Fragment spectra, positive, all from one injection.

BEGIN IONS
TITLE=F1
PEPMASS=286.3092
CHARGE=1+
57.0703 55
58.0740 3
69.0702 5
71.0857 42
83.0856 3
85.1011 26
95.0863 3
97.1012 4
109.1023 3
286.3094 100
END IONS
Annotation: Composition C18H40NO+; not identified further. Observed at 5.3 min.
Peaks:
m/z 286.3094 C18H40NO+ (precursor)
m/z 97.1012 C7H13+
m/z 95.0863 C7H11+
m/z 85.1011 C6H13+
m/z 83.0856 C6H11+
m/z 71.0857 C5H11+
m/z 69.0702 C5H9+
m/z 57.0703 C4H9+

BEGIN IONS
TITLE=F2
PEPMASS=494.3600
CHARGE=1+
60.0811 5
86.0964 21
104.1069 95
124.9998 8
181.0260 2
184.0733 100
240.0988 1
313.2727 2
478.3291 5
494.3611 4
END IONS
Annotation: Lipid LPC O-17:1 (C25H52NO6P, [M+H]+); chains and positions are not fixed. Observed at 5.3 min.
Peaks:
m/z 494.3611 C25H53NO6P+ (precursor)
m/z 478.3291 C24H49NO6P+ loss of CH4
m/z 184.0733 C5H15NO4P+
m/z 124.9998 C2H6O4P+
m/z 104.1069 C5H14NO+
m/z 86.0964 C5H12N+
m/z 60.0811 C3H10N+

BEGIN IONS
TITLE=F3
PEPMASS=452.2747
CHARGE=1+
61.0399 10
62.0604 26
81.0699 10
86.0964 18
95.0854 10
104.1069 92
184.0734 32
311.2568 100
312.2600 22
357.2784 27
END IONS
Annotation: Composition C21H43NO7P+; not identified further. Observed at 4.9 min.
Peaks:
m/z 311.2568 C19H35O3+
m/z 184.0734 C5H15NO4P+
m/z 104.1069 C5H14NO+
m/z 95.0854 C7H11+
m/z 86.0964 C5H12N+
m/z 81.0699 C6H9+
m/z 62.0604 C2H8NO+

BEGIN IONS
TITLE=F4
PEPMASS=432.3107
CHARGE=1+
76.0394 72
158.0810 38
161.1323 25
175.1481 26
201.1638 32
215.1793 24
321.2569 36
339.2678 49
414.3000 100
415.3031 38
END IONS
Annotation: Composition C26H42NO4+; not identified further. Likely class: Steroids and steroid derivatives. May be an in-source fragment. Observed at 4.4 min.
Peaks:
m/z 414.3000 C26H40NO3+ loss of H2O
m/z 339.2678 C24H35O+ loss of C2H7NO3
m/z 321.2569 C24H33+
m/z 215.1793 C16H23+
m/z 201.1638 C15H21+
m/z 175.1481 C13H19+
m/z 161.1323 C12H17+
m/z 158.0810 C7H12NO3+
m/z 76.0394 C2H6NO2+

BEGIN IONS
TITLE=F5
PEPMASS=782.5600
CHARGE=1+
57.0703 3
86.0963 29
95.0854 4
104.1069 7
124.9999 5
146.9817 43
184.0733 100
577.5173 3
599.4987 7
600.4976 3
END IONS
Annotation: Composition C42H82NNaO8P+; not identified further. Observed at 5.2 min.
Peaks:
m/z 146.9817 C2H5NaO4P+
m/z 104.1069 C5H14NO+
m/z 86.0963 C5H12N+

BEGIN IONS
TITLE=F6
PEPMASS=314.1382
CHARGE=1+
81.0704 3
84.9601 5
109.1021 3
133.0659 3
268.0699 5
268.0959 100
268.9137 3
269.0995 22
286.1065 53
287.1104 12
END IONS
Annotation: Best structure, with high confidence: Coumarin 314, CCOC(=O)c1cc2cc3c4c(c2oc1=O)CCCN4CCC3 (C18H19NO4, [M+H]+). Observed at 4.6 min.
Peaks:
m/z 286.1065 C16H16NO4+ loss of C2H4
m/z 268.0959 C16H14NO3+ loss of C2H6O
Ranked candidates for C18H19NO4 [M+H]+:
Coumarin 314, CCOC(=O)c1cc2cc3c4c(c2oc1=O)CCCN4CCC3 0.91
something else 0.09

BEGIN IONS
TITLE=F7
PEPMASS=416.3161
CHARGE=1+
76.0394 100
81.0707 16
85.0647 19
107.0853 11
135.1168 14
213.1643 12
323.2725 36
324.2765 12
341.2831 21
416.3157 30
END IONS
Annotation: Composition C26H42NO3+; not identified further. Observed at 4.4 min.
Peaks:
m/z 416.3157 C26H42NO3+ (precursor)
m/z 341.2831 C24H37O+ loss of C2H5NO2
m/z 323.2725 C24H35+ loss of C2H7NO3
m/z 213.1643 C16H21+
m/z 135.1168 C10H15+
m/z 107.0853 C8H11+
m/z 85.0647 C5H9O+
m/z 81.0707 C6H9+
m/z 76.0394 C2H6NO2+

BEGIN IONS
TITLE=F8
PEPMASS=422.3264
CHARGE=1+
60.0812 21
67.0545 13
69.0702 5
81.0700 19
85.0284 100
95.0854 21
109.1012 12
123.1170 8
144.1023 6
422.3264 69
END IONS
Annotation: Composition C25H44NO4+; not identified further. Observed at 4.9 min.
Peaks:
m/z 422.3264 C25H44NO4+ (precursor)
m/z 144.1023 C7H14NO2+
m/z 123.1170 C9H15+
m/z 109.1012 C8H13+
m/z 95.0854 C7H11+
m/z 85.0284 C4H5O2+
m/z 81.0700 C6H9+
m/z 69.0702 C5H9+
m/z 67.0545 C5H7+
m/z 60.0812 C3H10N+

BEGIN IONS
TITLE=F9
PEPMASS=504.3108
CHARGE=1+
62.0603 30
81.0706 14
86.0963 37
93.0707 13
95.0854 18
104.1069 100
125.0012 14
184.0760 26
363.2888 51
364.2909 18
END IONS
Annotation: Composition C25H47NO7P+; not identified further. Observed at 5.1 min.
Peaks:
m/z 363.2888 C23H39O3+
m/z 184.0760 C12H10NO+
m/z 104.1069 C5H14NO+
m/z 95.0854 C7H11+
m/z 93.0707 C7H9+
m/z 86.0963 C5H12N+
m/z 81.0706 C6H9+
m/z 62.0603 C2H8NO+

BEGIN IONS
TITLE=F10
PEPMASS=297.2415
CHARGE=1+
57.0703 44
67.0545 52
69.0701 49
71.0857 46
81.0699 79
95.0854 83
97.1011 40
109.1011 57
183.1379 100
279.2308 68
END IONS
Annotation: Composition C18H33O3+; not identified further. Observed at 5.3 min.
Peaks:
m/z 279.2308 C18H31O2+ loss of H2O
m/z 183.1379 C11H19O2+
m/z 109.1011 C8H13+
m/z 97.1011 C7H13+
m/z 95.0854 C7H11+
m/z 81.0699 C6H9+
m/z 71.0857 C5H11+
m/z 69.0701 C5H9+
m/z 67.0545 C5H7+
m/z 57.0703 C4H9+

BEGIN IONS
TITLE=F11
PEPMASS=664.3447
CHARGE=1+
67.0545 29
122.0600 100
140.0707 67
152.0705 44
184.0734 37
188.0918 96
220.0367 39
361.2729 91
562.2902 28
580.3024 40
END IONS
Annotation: C31H55NO12P+; most likely C31H54NO12P as [M+H]+. No structure assigned. Observed at 5.0 min.
Peaks:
m/z 580.3024 C30H47NO8P+ loss of CH8O4
m/z 361.2729 C23H37O3+
m/z 220.0367 C7H11NO5P+
m/z 188.0918 C8H14NO4+
m/z 184.0734 C5H15NO4P+
m/z 152.0705 C8H10NO2+
m/z 140.0707 C7H10NO2+
m/z 122.0600 C7H8NO+
m/z 67.0545 C5H7+
Ranked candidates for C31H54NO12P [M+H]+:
CCCCCC=CCC=CCC=CCC=CCCCC(=O)OC(CO)COP(=O)(O)OCCNCC1(O)OCC(O)C(O)C1O (in silico) 0.14
CCCCCC=CCC=CCC=CCC=CCCCC(=O)OCC(O)COP(=O)(O)OCCNCC1(O)OCC(O)C(O)C1O (in silico) 0.08
something else 0.78

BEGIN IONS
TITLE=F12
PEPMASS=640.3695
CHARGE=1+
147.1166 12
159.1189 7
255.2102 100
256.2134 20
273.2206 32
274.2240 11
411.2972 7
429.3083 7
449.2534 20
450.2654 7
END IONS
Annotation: C33H54NO11+; most likely C33H50O11 as [M+NH4]+. No structure assigned. Observed at 4.7 min.
Peaks:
m/z 449.2534 C25H37O7+
m/z 273.2206 C19H29O+
m/z 255.2102 C19H27+
m/z 147.1166 C11H15+

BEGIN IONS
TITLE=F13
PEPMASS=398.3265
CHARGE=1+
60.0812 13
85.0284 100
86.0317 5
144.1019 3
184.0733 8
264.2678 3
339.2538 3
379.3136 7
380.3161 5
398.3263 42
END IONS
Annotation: Fragments are those of a acylcarnitine. Mass fits CAR 16:1, C23H43NO4, as [M+H]+. Observed at 5.0 min.
Peaks:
m/z 398.3263 C23H44NO4+ (precursor)
m/z 380.3161 C23H42NO3+ loss of H2O
m/z 85.0284 C4H5O2+
m/z 60.0812 C3H10N+

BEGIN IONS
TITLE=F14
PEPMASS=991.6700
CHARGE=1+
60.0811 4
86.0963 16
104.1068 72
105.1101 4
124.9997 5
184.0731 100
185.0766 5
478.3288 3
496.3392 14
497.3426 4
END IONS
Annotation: Composition C48H101N2O14P2+; not identified further. Observed at 5.1 min.
Peaks:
m/z 184.0731 C5H15NO4P+
m/z 124.9997 C2H6O4P+
m/z 104.1068 C5H14NO+
m/z 86.0963 C5H12N+
m/z 60.0811 C3H10N+

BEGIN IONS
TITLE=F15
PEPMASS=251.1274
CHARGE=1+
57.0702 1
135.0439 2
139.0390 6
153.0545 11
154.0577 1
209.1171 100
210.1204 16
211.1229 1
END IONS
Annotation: Composition C14H19O4+; not identified further. Observed at 4.5 min.
Peaks:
m/z 209.1171 C12H17O3+ loss of C2H2O
m/z 153.0545 C8H9O3+ loss of C6H10O
m/z 139.0390 C7H7O3+
Ranked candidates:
CCCCCc1oc(CCC(=O)O)c(C(=O)O)c1C as [M+H-H2O]+ 0.12
(7-methoxy-2,2-dimethyl-3,4-dihydrochromen-6-yl) acetate, COc1cc2c(cc1OC(C)=O)CCC(C)(C)O2 as [M+H]+ 0.10
something else 0.78

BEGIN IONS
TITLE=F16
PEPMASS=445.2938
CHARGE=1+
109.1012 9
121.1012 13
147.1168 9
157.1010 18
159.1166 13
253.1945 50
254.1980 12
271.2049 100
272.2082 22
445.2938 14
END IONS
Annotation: C27H41O5+; most likely C27H40O5 as [M+H]+. No structure assigned. Likely class: Steroids and steroid derivatives. Observed at 5.2 min.
Peaks:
m/z 445.2938 C27H41O5+ (precursor)
m/z 271.2049 C19H27O+
m/z 253.1945 C19H25+
m/z 159.1166 C12H15+
m/z 157.1010 C12H13+
m/z 147.1168 C11H15+
m/z 121.1012 C9H13+
m/z 109.1012 C8H13+

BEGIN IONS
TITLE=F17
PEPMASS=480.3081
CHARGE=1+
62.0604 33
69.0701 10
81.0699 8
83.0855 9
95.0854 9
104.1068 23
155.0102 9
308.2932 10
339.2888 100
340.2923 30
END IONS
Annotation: Composition C23H47NO7P+; not identified further. Observed at 5.2 min.
Peaks:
m/z 339.2888 C21H39O3+
m/z 308.2932 C20H38NO+
m/z 155.0102 C3H8O5P+
m/z 104.1068 C5H14NO+
m/z 95.0854 C7H11+
m/z 83.0855 C6H11+
m/z 81.0699 C6H9+
m/z 69.0701 C5H9+
m/z 62.0604 C2H8NO+

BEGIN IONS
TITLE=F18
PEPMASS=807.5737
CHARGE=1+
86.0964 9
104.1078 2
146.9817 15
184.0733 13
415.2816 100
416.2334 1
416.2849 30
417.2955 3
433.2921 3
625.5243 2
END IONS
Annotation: Composition C48H80NaO8+; not identified further. Another ion of the same compound would help confirm this. Observed at 4.9 min.
Peaks:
m/z 184.0733 C9H12O4+•

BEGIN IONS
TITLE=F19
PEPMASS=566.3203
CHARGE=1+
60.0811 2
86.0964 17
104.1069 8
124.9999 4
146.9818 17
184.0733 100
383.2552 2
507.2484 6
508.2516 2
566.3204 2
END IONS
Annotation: Composition C28H50NNaO7P+; not identified further. Observed at 5.0 min.
Peaks:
m/z 566.3204 C28H50NNaO7P+ (precursor)
m/z 507.2484 C25H41NaO7P+ loss of C3H9N
m/z 146.9818 C2H5NaO4P+
m/z 104.1069 C5H14NO+
m/z 86.0964 C5H12N+

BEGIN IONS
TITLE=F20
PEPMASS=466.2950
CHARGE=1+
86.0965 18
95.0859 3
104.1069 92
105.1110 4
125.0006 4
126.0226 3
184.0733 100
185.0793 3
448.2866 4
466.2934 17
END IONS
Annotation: LPC 14:1, C22H44NO7P, [M+H]+; lysophosphatidylcholine by its class-specific fragments. Observed at 4.5 min.
Peaks:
m/z 466.2934 C22H45NO7P+ (precursor)
m/z 184.0733 C5H15NO4P+
m/z 104.1069 C5H14NO+
m/z 86.0965 C5H12N+

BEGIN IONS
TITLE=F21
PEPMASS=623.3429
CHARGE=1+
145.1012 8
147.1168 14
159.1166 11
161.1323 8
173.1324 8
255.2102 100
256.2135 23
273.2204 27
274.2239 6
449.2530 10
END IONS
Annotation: C33H51O11+; most likely C33H50O11 as [M+H]+. No structure assigned. Observed at 4.7 min.
Peaks:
m/z 449.2530 C25H37O7+
m/z 273.2204 C19H29O+
m/z 255.2102 C19H27+
m/z 173.1324 C13H17+
m/z 161.1323 C12H17+
m/z 159.1166 C12H15+
m/z 147.1168 C11H15+
m/z 145.1012 C11H13+
Ranked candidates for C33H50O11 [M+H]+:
CC1C2C(CC3C4CCC5CC(OC6OC(C(=O)O)C(O)C(O)C6O)CCC5(C)C4CCC32C)OC12CCC(C(=O)O)CO2 (in silico) 0.14
something else 0.86

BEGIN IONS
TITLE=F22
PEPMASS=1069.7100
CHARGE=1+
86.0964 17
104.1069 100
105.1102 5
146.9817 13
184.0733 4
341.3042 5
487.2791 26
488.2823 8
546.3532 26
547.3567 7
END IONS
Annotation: Composition C52H108N2NaO14P2+; not identified further. Likely class: Glycerophospholipids. Observed at 5.4 min.
Peaks:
m/z 146.9817 C2H5NaO4P+
m/z 104.1069 C5H14NO+
m/z 86.0964 C5H12N+

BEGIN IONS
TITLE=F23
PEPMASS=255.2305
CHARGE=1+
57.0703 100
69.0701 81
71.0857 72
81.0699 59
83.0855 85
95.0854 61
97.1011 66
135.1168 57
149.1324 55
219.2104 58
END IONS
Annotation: Composition C16H31O2+; not identified further. Likely class: Fatty Acyls. Observed at 5.1 min.
Peaks:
m/z 219.2104 C16H27+ loss of 2 H2O
m/z 135.1168 C10H15+
m/z 97.1011 C7H13+
m/z 95.0854 C7H11+
m/z 83.0855 C6H11+
m/z 81.0699 C6H9+
m/z 71.0857 C5H11+
m/z 69.0701 C5H9+
m/z 57.0703 C4H9+

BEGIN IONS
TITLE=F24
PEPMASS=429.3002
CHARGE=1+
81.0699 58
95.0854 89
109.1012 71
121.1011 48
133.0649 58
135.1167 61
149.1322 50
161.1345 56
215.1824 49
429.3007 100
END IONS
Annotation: Composition C27H41O4+; not identified further. Likely class: Steroids and steroid derivatives. Observed at 4.9 min.
Peaks:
m/z 429.3007 C27H41O4+ (precursor)
m/z 149.1322 C11H17+
m/z 135.1167 C10H15+
m/z 133.0649 C9H9O+
m/z 121.1011 C9H13+
m/z 109.1012 C8H13+
m/z 95.0854 C7H11+
m/z 81.0699 C6H9+

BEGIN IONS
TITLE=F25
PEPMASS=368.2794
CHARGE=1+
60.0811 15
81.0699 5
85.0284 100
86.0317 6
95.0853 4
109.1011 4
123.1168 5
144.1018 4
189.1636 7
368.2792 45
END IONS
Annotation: CAR 14:2, C21H37NO4, [M+H]+; acylcarnitine by its class-specific fragments. Observed at 4.4 min.
Peaks:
m/z 368.2792 C21H38NO4+ (precursor)
m/z 189.1636 C14H21+
m/z 144.1018 C7H14NO2+
m/z 123.1168 C9H15+
m/z 109.1011 C8H13+
m/z 95.0853 C7H11+
m/z 85.0284 C4H5O2+
m/z 81.0699 C6H9+
m/z 60.0811 C3H10N+

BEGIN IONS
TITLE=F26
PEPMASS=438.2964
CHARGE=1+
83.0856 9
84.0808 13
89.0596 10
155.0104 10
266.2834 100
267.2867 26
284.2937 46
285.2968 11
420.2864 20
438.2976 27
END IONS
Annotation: Level 3: C21H44NO6P | [M+H]+ | LPE O-16:1 or isomer. Observed at 5.2 min.
Peaks:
m/z 438.2976 C21H45NO6P+ (precursor)
m/z 420.2864 C21H43NO5P+ loss of H2O
m/z 284.2937 C18H38NO+
m/z 266.2834 C18H36N+
m/z 155.0104 C3H8O5P+
m/z 84.0808 C5H10N+
m/z 83.0856 C6H11+

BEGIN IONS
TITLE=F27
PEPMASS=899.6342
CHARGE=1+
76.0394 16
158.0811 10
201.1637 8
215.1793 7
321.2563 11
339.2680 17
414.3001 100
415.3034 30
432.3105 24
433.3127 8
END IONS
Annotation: Composition C52H87N2O10+; not identified further. Observed at 4.4 min.
Peaks:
m/z 432.3105 C26H42NO4+
m/z 414.3001 C26H40NO3+
m/z 339.2680 C24H35O+
m/z 321.2563 C24H33+
m/z 215.1793 C16H23+
m/z 201.1637 C15H21+
m/z 158.0811 C7H12NO3+
m/z 76.0394 C2H6NO2+
Ranked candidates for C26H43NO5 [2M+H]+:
Glycoursodeoxycholic acid, CC(CCC(=O)NCC(=O)O)C1CCC2C3C(O)CC4CC(O)CCC4(C)C3CCC12C 0.30
glycodeoxycholic acid, CC(CCC(=O)NCC(=O)O)C1CCC2C3CCC4CC(O)CCC4(C)C3CC(O)C12C 0.06
Glycohyodeoxycholic acid, CC(CCC(=O)NCC(=O)O)C1CCC2C3CC(O)C4CC(O)CCC4(C)C3CCC12C 0.05
something else 0.59

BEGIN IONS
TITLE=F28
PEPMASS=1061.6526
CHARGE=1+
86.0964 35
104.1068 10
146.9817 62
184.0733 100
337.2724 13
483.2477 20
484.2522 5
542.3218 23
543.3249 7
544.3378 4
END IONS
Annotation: Composition C52H100N2NaO14P2+; not identified further. Likely class: Glycerophospholipids. Observed at 5.0 min.
Peaks:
m/z 146.9817 C2H5NaO4P+
m/z 104.1068 C5H14NO+
m/z 86.0964 C5H12N+

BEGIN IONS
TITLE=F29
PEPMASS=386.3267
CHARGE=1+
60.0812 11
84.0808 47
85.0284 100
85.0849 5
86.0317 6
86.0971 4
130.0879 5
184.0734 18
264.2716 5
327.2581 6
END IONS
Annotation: Composition C22H44NO4+; not identified further. Observed at 5.0 min.
Peaks:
m/z 86.0971 C5H12N+
m/z 85.0284 C4H5O2+
m/z 84.0808 C5H10N+
m/z 60.0812 C3H10N+

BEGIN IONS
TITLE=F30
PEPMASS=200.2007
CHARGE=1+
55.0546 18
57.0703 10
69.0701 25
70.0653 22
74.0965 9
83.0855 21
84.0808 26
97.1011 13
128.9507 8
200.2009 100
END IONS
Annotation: C12H26NO+; most likely C12H25NO as [M+H]+. No structure assigned. Observed at 5.4 min.
Peaks:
m/z 200.2009 C12H26NO+ (precursor)
m/z 97.1011 C7H13+
m/z 84.0808 C5H10N+
m/z 83.0855 C6H11+
m/z 74.0965 C4H12N+
m/z 70.0653 C4H8N+
m/z 69.0701 C5H9+
m/z 57.0703 C4H9+
m/z 55.0546 C4H7+

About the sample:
Species: Homo sapiens
MS platform: Q Exactive
Preparation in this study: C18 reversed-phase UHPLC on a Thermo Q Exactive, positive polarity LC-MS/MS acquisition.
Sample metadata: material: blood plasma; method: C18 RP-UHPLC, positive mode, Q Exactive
Study: ONR HumanStudy
